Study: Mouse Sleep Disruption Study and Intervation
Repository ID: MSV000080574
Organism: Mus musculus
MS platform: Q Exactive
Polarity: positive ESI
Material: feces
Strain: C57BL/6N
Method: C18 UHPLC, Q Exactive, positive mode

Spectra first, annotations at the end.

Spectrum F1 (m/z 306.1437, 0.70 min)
159.092:10000 C10H11N2+ loss of C5H9NO4
289.118:4146 C15H17N2O4+ loss of NH3
130.065:3093 C9H8N+ loss of C6H12N2O4
132.081:2756 C9H10N+ loss of C6H10N2O4
170.060:1909 C11H8NO+ loss of C4H12N2O3
86.097:1572
84.081:1272
130.050:1266
160.095:1078
144.081:1065 C10H10N+ loss of C5H10N2O4
70.065:898
72.081:861
290.121:830
110.071:574
306.144:567 precursor
102.055:497 C4H8NO2+
261.123:436 C14H17N2O3+ loss of CH3NO
132.102:420
84.045:404
74.060:390 C3H8NO+
81.034:355
116.070:353
56.050:327
Spectrum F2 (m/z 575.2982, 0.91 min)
86.096:10000 C5H12N+
133.061:3320 C4H9N2O3+
199.180:2791 C11H23N2O+
217.082:1782
234.109:1187 C8H16N3O5+
72.081:1111 C4H10N+
70.065:1014 C4H8N+
227.175:882 C12H23N2O2+
87.055:858 C3H7N2O+
331.124:841 C12H19N4O7+
189.087:770
84.081:640 C5H10N+
84.045:607 C4H6NO+
102.055:607 C4H8NO2+
342.202:594 C16H28N3O5+
216.098:558 C8H14N3O4+
87.100:523
144.066:521 C6H10NO3+
201.123:515 C9H17N2O3+
74.060:511 C3H8NO+
349.136:487 C12H21N4O8+
244.092:472 C9H14N3O5+
101.071:464 C4H9N2O+
199.071:445 C8H11N2O4+
116.070:401 C5H10NO2+
200.184:380
129.102:351
173.128:344
Spectrum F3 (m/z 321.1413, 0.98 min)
321.143:10000 precursor
303.133:7861 C14H20N2NaO4+ loss of H2O
285.122:7500
86.096:5063 C5H12N+
70.065:4741 C4H8N+
72.081:4153 C4H10N+
143.118:3542 C7H15N2O+ loss of C7H7NaO4
84.081:2991 C5H10N+
116.070:1965 C5H10NO2+
206.093:1688
120.081:1652
286.126:1604
74.060:1539 C3H8NO+
304.138:1505
161.092:1492 C6H13N2O3+ loss of C8H9NaO2
173.128:1342 C8H17N2O2+ loss of C6H5NaO3
110.071:1324
84.044:1256 C4H6NO+
189.089:1110 C10H14NaO2+ loss of C4H8N2O3
257.129:1103
171.113:912 C8H15N2O2+ loss of C6H7NaO3
130.086:888 C6H12NO2+ loss of C8H10NNaO3
156.077:861
132.102:860 C6H14NO2+ loss of C8H8NNaO3
60.045:854 C2H6NO+
129.102:840
150.058:822
136.075:753 C8H10NO+ loss of C6H12NNaO4
Spectrum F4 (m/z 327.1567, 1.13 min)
70.065:10000 C4H8N+
181.049:9658 C9H9O4+ loss of C6H14N2O2
144.081:9492 C10H10N+ loss of C5H13NO6
84.081:6387 C5H10N+
213.123:5796 C10H17N2O3+ loss of C5H6O3
86.096:4912 C5H12N+
72.081:4153 C4H10N+
116.070:2815 C5H10NO2+
183.149:2362 C10H19N2O+ loss of C5H4O5
110.071:2167
129.102:1719
211.143:1672 C11H19N2O2+ loss of C4H4O4
136.076:1357 C8H10NO+ loss of C7H13NO5
130.086:1309 C6H12NO2+ loss of C9H11NO4
84.044:1295 C4H6NO+
120.081:1191
229.062:978 C12H9N2O3+ loss of C3H14O3
214.125:803
118.086:793 C5H12NO2+
182.052:781
263.137:704 C14H19N2O3+ loss of CH2O2 + H2O
74.060:660 C3H8NO+
156.077:659
213.084:409
98.060:370
134.096:370
101.060:367
226.144:367
Spectrum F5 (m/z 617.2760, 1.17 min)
215.139:10000 C10H19N2O3+
70.065:8799 C4H8N+
86.097:4644 C5H12N+
84.044:2805 C4H6NO+
72.081:1975 C4H10N+
159.076:1952 C6H11N2O3+
74.060:1910 C3H8NO+
116.071:1821 C5H10NO2+
274.103:1790 C10H16N3O6+
216.143:1711
129.102:1016
101.071:923 C4H9N2O+
102.055:867 C4H8NO2+
403.146:816 C15H23N4O9+
84.081:768 C5H10N+
110.071:691 C5H8N3+
256.094:635
307.883:584
245.075:583
209.092:578 C10H13N2O3+
94.858:566
322.172:564 C11H24N5O6+
229.117:530 C10H17N2O4+
183.113:526 C9H15N2O2+
531.283:496
88.039:492 C3H6NO2+
202.119:472 C8H16N3O3+
108.842:414
Spectrum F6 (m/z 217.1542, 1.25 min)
86.096:10000 C5H12N+ loss of C5H9NO3
172.133:1686
154.123:1578
72.081:1445 C4H10N+ loss of C6H11NO3
104.071:657 C4H10NO2+ loss of C6H11NO
87.100:592
154.086:521
120.081:431
84.081:402 C5H10N+ loss of C5H11NO3
172.097:393
200.128:378
101.023:376
153.026:358
70.065:352 C4H8N+ loss of C6H13NO3
217.153:321 precursor
194.944:302
Spectrum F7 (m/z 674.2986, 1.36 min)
215.139:10000 C10H19N2O3+
70.065:7227 C4H8N+
217.083:2615
244.093:2590
216.098:2152
460.167:1810 C17H26N5O10+
87.055:1777 C3H7N2O+
102.055:1309 C4H8NO2+
84.044:1195 C4H6NO+
130.050:1192 C5H8NO3+
216.142:1154
86.096:1147 C5H12N+
226.082:1111
199.071:991 C8H11N2O4+
72.081:927 C4H10N+
328.115:883
84.081:870 C5H10N+
88.039:572 C3H6NO2+
199.108:532 C9H15N2O3+
110.071:497 C5H8N3+
359.120:453
227.066:446 C9H11N2O5+
157.060:402 C6H9N2O3+
316.187:385
185.056:381
129.102:377
116.071:373
442.160:358
Spectrum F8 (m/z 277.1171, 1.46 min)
86.096:10000 C5H12N+ loss of C9H5NO4
84.081:7344 C5H10N+ loss of C9H7NO4
277.119:5435 precursor
70.065:5430 C4H8N+
120.081:4697
186.091:4565 C12H12NO+ loss of C2H5NO3
72.081:3433 C4H10N+
260.103:3115
188.070:3003 C11H10NO2+ loss of C3H7NO2
231.112:2391 C13H15N2O2+ loss of CH2O2
110.071:2277
116.070:2245 C5H10NO2+ loss of C9H7NO2
144.081:1765 C10H10N+ loss of C4H7NO4
146.060:1659 C9H8NO+ loss of C5H9NO3
141.066:1591 C6H9N2O2+ loss of C8H8O2
136.076:1564 C8H10NO+ loss of C6H7NO3
84.044:1373 C4H6NO+ loss of C10H11NO3
156.077:1317
230.081:1298 C13H12NO3+ loss of CH5NO
130.086:1260 C6H12NO2+ loss of C8H5NO2
129.102:1228
230.137:1193
60.045:957 C2H6NO+
132.081:909 C9H10N+ loss of C5H7NO4
168.081:905 C12H10N+ loss of C2H7NO4
166.087:879 C9H12NO2+ loss of C5H5NO2
111.044:870 C6H7O2+ loss of C8H10N2O2
69.070:859 C5H9+
Spectrum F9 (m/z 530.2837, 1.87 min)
70.065:10000 C4H8N+
169.133:6250 C9H17N2O+
197.128:4373 C10H17N2O2+
314.206:3550 C15H28N3O4+
86.096:2346 C5H12N+
72.081:1853 C4H10N+
84.081:811 C5H10N+
296.123:770 C13H18N3O5+
144.065:693 C6H10NO3+
116.071:679 C5H10NO2+
84.044:667 C4H6NO+
315.210:623
170.137:536
110.071:529 C5H8N3+
129.102:513
217.155:490 C10H21N2O3+
189.087:480 C7H13N2O4+
74.060:465 C3H8NO+
87.055:428 C3H7N2O+
229.155:425 C11H21N2O3+
198.131:424
199.071:418 C8H11N2O4+
71.069:393
101.071:368
200.139:366
217.082:323
228.134:320
88.039:317
Spectrum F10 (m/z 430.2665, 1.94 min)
86.096:10000 C5H12N+
72.081:6064 C4H10N+
171.113:3999 C8H15N2O2+
143.118:3628 C7H15N2O+
70.065:3140 C4H8N+
242.150:2776 C11H20N3O3+ loss of C8H16N2O3
84.081:1758 C5H10N+
116.070:1069 C5H10NO2+
147.076:965 C5H11N2O3+
189.123:870 C8H17N2O3+
129.102:862
84.044:854 C4H6NO+
187.108:771 C8H15N2O3+
110.071:738 C5H8N3+
199.180:688 C11H23N2O+
197.128:662 C10H17N2O2+
201.087:604 C8H13N2O4+
120.081:603
130.050:592 C5H8NO3+
185.165:582 C10H21N2O+
102.055:517 C4H8NO2+
157.134:498 C8H17N2O+
227.176:484 C12H23N2O2+
228.135:479 C10H18N3O3+
213.160:455 C11H21N2O2+
247.110:454
87.055:449 C3H7N2O+
88.039:444 C3H6NO2+
Spectrum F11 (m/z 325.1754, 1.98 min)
325.175:10000 precursor
86.096:2173 C5H12N+
70.065:1813 C4H8N+
84.081:1598 C5H10N+
120.081:1301
116.070:934 C5H10NO2+
72.081:870 C4H10N+
207.113:783 C11H15N2O2+ loss of C5H10O3
225.123:782 C11H17N2O3+ loss of C5H8O2
130.086:647 C6H12NO2+ loss of C10H13NO3
136.076:590 C8H10NO+ loss of C8H15NO4
110.071:575
129.102:528
307.163:515 C16H23N2O4+ loss of H2O
84.044:419 C4H6NO+
101.060:351 C5H9O2+
144.102:312 C7H14NO2+ loss of C9H11NO3
88.039:300 C3H6NO2+
55.055:258 C4H7+
112.075:254 C6H10NO+
156.077:226
139.087:208 C7H11N2O+ loss of C9H14O4
147.113:205 C6H15N2O2+ loss of C10H10O3
69.070:201 C5H9+
140.070:199 C7H10NO2+ loss of C9H15NO3
102.055:195 C4H8NO2+
60.045:194 C2H6NO+
148.112:190 C10H14N+ loss of C6H11NO5
Spectrum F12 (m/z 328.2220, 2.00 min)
70.065:10000 C4H8N+
215.139:8999 C10H19N2O3+ loss of C6H11NO
136.076:7910 C8H10NO+ loss of C8H20N2O3
86.096:3428 C5H12N+
183.149:1635 C10H19N2O+ loss of C6H11NO3
328.222:1521 precursor
211.144:1476 C11H19N2O2+ loss of C5H11NO2
169.133:1318 C9H17N2O+ loss of C7H13NO3
216.142:1199
72.081:1156 C4H10N+
84.081:757 C5H10N+
120.081:656
197.128:583 C10H17N2O2+ loss of C6H13NO2
201.123:503 C9H17N2O3+ loss of C7H13NO
166.086:502 C9H12NO2+ loss of C7H18N2O2
116.070:478 C5H10NO2+
229.154:431 C11H21N2O3+ loss of C5H9NO
119.049:383
71.069:369
110.071:354
118.086:322
Spectrum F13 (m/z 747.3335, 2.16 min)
70.065:10000 C4H8N+
86.096:7432 C5H12N+
229.100:4250
201.106:3694 C9H17N2OS+
153.102:3384 C8H13N2O+
72.081:3030 C4H10N+
417.217:2793
74.060:2595 C3H8NO+
84.081:1979 C5H10N+
110.071:1847 C5H8N3+
116.071:1801 C5H10NO2+
230.077:1685 C8H12N3O5+
84.044:1521 C4H6NO+
102.055:1193 C4H8NO2+
87.055:1129 C3H7N2O+
156.076:1069 C6H10N3O2+
104.053:1006 C4H10NS+
129.102:998
136.076:964 C8H10NO+
342.185:923
215.139:862 C10H19N2O3+
120.081:854
217.137:825 C10H21N2OS+
187.107:738 C8H15N2O3+
141.102:719 C7H13N2O+
101.071:717 C4H9N2O+
187.144:685 C9H19N2O2+
331.123:667
Spectrum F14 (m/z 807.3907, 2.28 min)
120.081:10000
72.081:9697 C4H10N+
147.076:7632 C5H11N2O3+
86.096:6611 C5H12N+
219.149:4199 C13H19N2O+
260.160:4092
302.098:3811
130.050:3723 C5H8NO3+
70.065:3149 C4H8N+
102.055:2385 C4H8NO2+
187.071:2256 C7H11N2O4+
173.056:2233 C6H9N2O4+
263.102:1721 C13H15N2O4+
243.134:1520
84.044:1316 C4H6NO+
247.144:1166 C14H19N2O2+
84.081:1011 C5H10N+
415.182:970
320.123:922
145.061:880 C5H9N2O3+
197.128:811 C10H17N2O2+
284.087:800
300.155:731
303.170:725 C17H23N2O3+
449.165:701
121.084:694
159.076:655 C6H11N2O3+
401.168:650
Spectrum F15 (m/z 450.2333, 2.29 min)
86.096:10000 C5H12N+
120.081:9980
70.065:5596 C4H8N+
234.124:4648 C12H16N3O2+
72.081:3577 C4H10N+
136.076:2976 C8H10NO+
262.118:2834 C13H16N3O3+ loss of C8H16N2O3
84.081:2632 C5H10N+
350.205:2063
130.065:1934 C9H8N+
116.071:1903 C5H10NO2+
110.071:1740 C5H8N3+
333.155:1517 C16H21N4O4+ loss of C5H11NO2
217.098:1478 C12H13N2O2+
200.128:1385 C10H18NO3+
129.102:1301
175.086:1235 C10H11N2O+
245.092:1191 C13H13N2O3+
84.045:1154 C4H6NO+
396.192:1104
143.118:959 C7H15N2O+
164.107:935 C10H14NO+
253.152:931
118.086:920 C5H12NO2+
88.039:903 C3H6NO2+
189.124:808 C8H17N2O3+
187.144:765 C9H19N2O2+
121.084:747
Spectrum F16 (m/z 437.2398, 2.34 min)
86.096:10000 C5H12N+
120.081:3162
177.102:2996 C10H13N2O+
205.097:1807 C11H13N2O2+
70.065:1301 C4H8N+
233.149:1089 C10H21N2O4+
72.081:1055 C4H10N+
110.071:987 C5H8N3+
215.139:861 C10H19N2O3+
84.081:677 C5H10N+
87.100:530
116.070:503 C5H10NO2+
120.067:397
208.072:345
178.106:322
Spectrum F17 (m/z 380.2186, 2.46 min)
187.144:10000 C9H19N2O2+ loss of C10H11NO3
86.096:4143 C5H12N+
215.139:2074 C10H19N2O3+ loss of C9H11NO2
101.071:1815 C4H9N2O+
120.081:1757
221.128:1240 C12H17N2O2+ loss of C7H13NO3
70.065:1015 C4H8N+
188.147:974
74.060:862 C3H8NO+
72.081:828 C4H10N+
143.118:704
166.086:657 C9H12NO2+
84.081:605 C5H10N+
84.044:508 C4H6NO+
142.123:407
116.070:394 C5H10NO2+
110.071:341 C5H8N3+
56.050:319 C3H6N+
Spectrum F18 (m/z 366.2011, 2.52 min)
173.128:10000 C8H17N2O2+ loss of C10H11NO3
86.096:4685 C5H12N+
120.081:2435
201.123:2067 C9H17N2O3+ loss of C9H11NO2
166.086:1316 C9H12NO2+
70.065:1140 C4H8N+
72.081:936 C4H10N+
87.055:865
174.132:862
84.081:829 C5H10N+
60.045:593 C2H6NO+
116.071:532 C5H10NO2+
110.071:437 C5H8N3+
207.112:336 C11H15N2O2+ loss of C7H13NO3
128.107:335
Spectrum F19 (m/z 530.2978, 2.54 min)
70.065:10000 C4H8N+
86.096:8198 C5H12N+
169.097:6270 C8H13N2O2+
245.128:4697 C14H17N2O2+
316.165:4197 C17H22N3O3+
120.081:3604
72.081:3271 C4H10N+
116.070:3154 C5H10NO2+
415.233:3035 C22H31N4O4+ loss of C5H9NO2
217.134:2937 C13H17N2O+
387.239:2922 C21H31N4O3+ loss of C6H9NO3
268.165:2781 C13H22N3O3+
141.102:1548 C7H13N2O+
215.139:1332 C10H19N2O3+
143.118:1127 C7H15N2O+
84.081:1125 C5H10N+
110.071:992 C5H8N3+
185.128:870 C9H17N2O2+
229.154:762 C11H21N2O3+
84.045:742 C4H6NO+
317.168:721
388.242:715
136.076:707 C8H10NO+
157.134:696 C8H17N2O+
416.237:695
199.180:682 C11H23N2O+
246.132:666
201.123:641 C9H17N2O3+
Spectrum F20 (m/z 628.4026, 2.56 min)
72.081:10000 C4H10N+
228.134:5747 C10H18N3O3+
185.128:5723 C9H17N2O2+
86.096:5396 C5H12N+
157.133:4431 C8H17N2O+
70.065:2681 C4H8N+
118.086:2179 C5H12NO2+
284.196:1986 C14H26N3O3+
101.071:1730 C4H9N2O+
327.202:1680
412.255:1329 C19H34N5O5+
117.102:1305 C5H13N2O+
200.139:1273 C9H18N3O2+
183.113:1238 C9H15N2O2+
84.044:1135 C4H6NO+
239.175:1046 C13H23N2O2+
211.108:1013 C10H15N2O3+
182.129:903 C9H16N3O+
511.324:836
120.081:787
345.213:740 C15H29N4O5+
185.164:646 C10H21N2O+
210.124:587 C10H16N3O2+
171.113:564 C8H15N2O2+
136.076:551 C8H10NO+
84.081:538 C5H10N+
116.070:516 C5H10NO2+
110.071:472 C5H8N3+
Spectrum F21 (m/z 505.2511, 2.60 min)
70.065:10000 C4H8N+
86.096:9282 C5H12N+
118.068:6304 C5H12NS+
120.081:4937
231.152:4390 C11H23N2OS+
259.147:3606
116.071:3420 C5H10NO2+
72.081:2695 C4H10N+
187.108:2325 C8H15N2O3+
229.154:2300 C11H21N2O3+
104.053:1998 C4H10NS+
169.133:1642 C9H17N2O+
247.111:1641
84.081:1511 C5H10N+
159.091:1271 C10H11N2+
136.075:1245 C8H10NO+
84.044:1150 C4H6NO+
217.136:1144 C10H21N2OS+
243.134:1088 C11H19N2O4+
102.055:1009 C4H8NO2+
156.077:971 C6H10N3O2+
110.071:962 C5H8N3+
56.050:956 C3H6N+
390.189:919 C17H32N3O3S2+ loss of C5H9NO2
143.118:780 C7H15N2O+
173.092:756 C7H13N2O3+
233.131:745
132.102:734 C6H14NO2+
Spectrum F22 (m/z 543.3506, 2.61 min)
86.096:10000 C5H12N+
157.133:2369 C8H17N2O+
70.065:2321 C4H8N+
242.150:2297 C11H20N3O3+
185.128:2073 C9H17N2O2+
72.081:1438 C4H10N+
228.134:1262 C10H18N3O3+
229.118:1241
171.113:1013 C8H15N2O2+
143.118:863 C7H15N2O+
201.123:714 C9H17N2O3+
120.081:679
199.180:679 C11H23N2O+
116.070:601 C5H10NO2+
246.145:599 C10H20N3O4+
189.123:585 C8H17N2O3+
84.081:527 C5H10N+
84.044:488 C4H6NO+
183.113:483 C9H15N2O2+
110.071:456 C5H8N3+
327.238:453 C16H31N4O3+
101.071:418 C4H9N2O+
227.175:408 C12H23N2O2+
87.100:404
313.187:382
136.075:381
118.086:365
355.234:362

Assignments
F1 (306.1437): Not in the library, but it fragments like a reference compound (CC(C)(NC(=O)C(N)Cc1c[nH]c2ccccc12)C(=O)O) offset by +15.9949 = +O. Formula C15H19N3O4, [M+H]+. The formula is firmer than the structure.
F2 (575.2982): Ion C24H43N6O10+, likely [M+H]+ of C24H42N6O10; structure open.
F3 (321.1413): Ion formula C14H22N2NaO5+; adduct and structure open. This ion alone may not settle the call. Estimated probability 0.91.
F4 (327.1567): Ion C15H23N2O6+, likely [M+H]+ of C15H22N2O6; structure open. Estimated probability 0.91.
F5 (617.2760): Ion C25H41N6O12+, likely [M+H]+ of C25H40N6O12; structure open. Estimated probability 0.96.
F6 (217.1542): Level 3: related to the [M+H]+ ion of H-Leu-Ile-OH, CCC(C)C(NC(=O)C(N)CC(C)C)C(=O)O, with -C2H4 (-28.0313 Da). Likely C10H20N2O3, observed as [M+H]+. The scaffold is a hypothesis.
F7 (674.2986): Ion C27H44N7O13+, likely [M+H]+ of C27H43N7O13; structure open. Estimated probability 0.97.
F8 (277.1171): Ion formula C14H17N2O4+; adduct and structure open. Estimated probability 1.00.
F9 (530.2837): Ion C23H40N5O9+, likely [M+H]+ of C23H39N5O9; structure open. Estimated probability 0.95.
F10 (430.2665): Ion C19H36N5O6+, likely [M+H]+ of C19H35N5O6; structure open.
F11 (325.1754): Ion formula C16H25N2O5+; adduct and structure open.
F12 (328.2220): Ion formula C16H30N3O4+; adduct and structure open.
F13 (747.3335): Formula only (level 4): ion C29H55N4O16S+; adduct uncertain.
F14 (807.3907): Ion C36H55N8O13+, likely [M+H]+ of C36H54N8O13; structure open.
F15 (450.2333): Ion C21H32N5O6+, likely [M+H]+ of C21H31N5O6; structure open.
Structure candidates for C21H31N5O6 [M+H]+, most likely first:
CC(NC(=O)C(Cc1ccccc1)NC(=O)C(N)CC(N)=O)C(=O)NC(C(=O)O)C(C)C (in silico), p=0.18
none of these, p=0.82
F16 (437.2398): Ion C21H33N4O6+, likely [M+H]+ of C21H32N4O6; structure open.
F17 (380.2186): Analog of H-Thr-Phe-OH (CC(O)C(N)C(=O)NC(Cc1ccccc1)C(=O)O); mass difference +113.0841, +C6H11NO. Formula C19H29N3O5, [M+H]+. The link is tentative.
F18 (366.2011): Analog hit: H-Leu-Phe-OH | CC(C)CC(N)C(=O)NC(Cc1ccccc1)C(=O)O | [M+H]+ | delta +87.0320 | +C3H5NO2. That gives C18H27N3O5 ([M+H]+). The scaffold is a hypothesis.
F19 (530.2978): Ion C27H40N5O6+, likely [M+H]+ of C27H39N5O6; structure open. Estimated probability 0.94.
Structure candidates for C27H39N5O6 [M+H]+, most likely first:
CC(NC(=O)C1CCCN1C(=O)C(N)Cc1ccccc1)C(=O)NC(C(=O)N1CCCC1C(=O)O)C(C)C (in silico), p=0.13
none of these, p=0.87
F20 (628.4026): Ion C29H54N7O8+, likely [M+H]+ of C29H53N7O8; structure open.
F21 (505.2511): Ion C22H41N4O5S2+, likely [M+H]+ of C22H40N4O5S2; structure open. Estimated probability 0.92.
F22 (543.3506): Ion C25H47N6O7+, likely [M+H]+ of C25H46N6O7; structure open.
